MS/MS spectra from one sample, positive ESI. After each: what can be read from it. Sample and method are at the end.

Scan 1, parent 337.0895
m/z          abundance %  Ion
85.0286      5            C4H5O2+
105.0182     4
127.0390     6            C6H7O3+
141.0005     4
175.0370     12           C8H8NaO3+
177.0525     15           C8H10NaO3+
185.0423     100          C6H10NaO5+
186.0458     8
337.0893     95           C14H18NaO8+ precursor
-> Ion formula C14H18NaO8+; adduct and structure open. It comes off at 48 s.

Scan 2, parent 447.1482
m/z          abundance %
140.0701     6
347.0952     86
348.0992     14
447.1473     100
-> Unknown. It comes off at 52 s.

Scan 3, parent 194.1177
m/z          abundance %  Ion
93.0700      2
95.0494      3            C6H7O+
105.0700     11           C8H9+
106.0734     4
107.0491     4            C7H7O+
113.9636     2
115.0544     2
122.0601     4            C7H8NO+
123.0441     3            C7H7O2+
132.0446     2            C8H6NO+
133.0649     14           C9H9O+
134.0681     6
135.0441     58           C8H7O2+
136.0477     5
137.0476     2
139.0623     3
140.0707     5            C7H10NO2+
141.9706     2
149.0599     2
149.9616     2
150.0551     26           C8H8NO2+
151.0265     6
161.0599     20
162.0633     8
164.0348     2
166.0501     20
167.0535     2
170.9733     4
172.9534     2
172.9774     2
177.0551     3
178.0499     39
179.0214     4
194.1177     100          C11H16NO2+ precursor
-> Ion formula C11H16NO2+; adduct and structure open. It comes off at 72 s.

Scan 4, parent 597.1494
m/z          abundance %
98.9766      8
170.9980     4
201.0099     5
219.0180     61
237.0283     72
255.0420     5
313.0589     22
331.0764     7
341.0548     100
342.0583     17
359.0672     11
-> Unassigned. It comes off at 73 s.

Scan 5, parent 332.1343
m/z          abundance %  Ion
85.0286      52           C4H5O2+
86.0973      4
97.0285      16           C5H5O2+
109.0296     3
123.0456     9
127.0406     21
135.0440     23           C8H7O2+
145.0495     18           C6H9O4+
153.0548     100          C8H9O3+
154.0600     11
169.0862     13           C9H13O3+
308.9030     5
-> Likely formula C14H18O8 ([M+NH4]+, ion C14H22NO8+). It comes off at 74 s.

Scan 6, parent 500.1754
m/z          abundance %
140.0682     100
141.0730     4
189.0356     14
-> Unknown. It comes off at 85 s.

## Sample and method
Source: Zea mays with Bacillus subtilis
Mass spectrometer: Q-Exactive
Preparation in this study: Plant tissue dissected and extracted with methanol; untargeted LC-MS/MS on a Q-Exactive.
Extract: methanol
Treatment: Bacillus subtilis inoculation
Material: corn plant tissue
Data set: Corn-Bacillus Interaction V
Keywords: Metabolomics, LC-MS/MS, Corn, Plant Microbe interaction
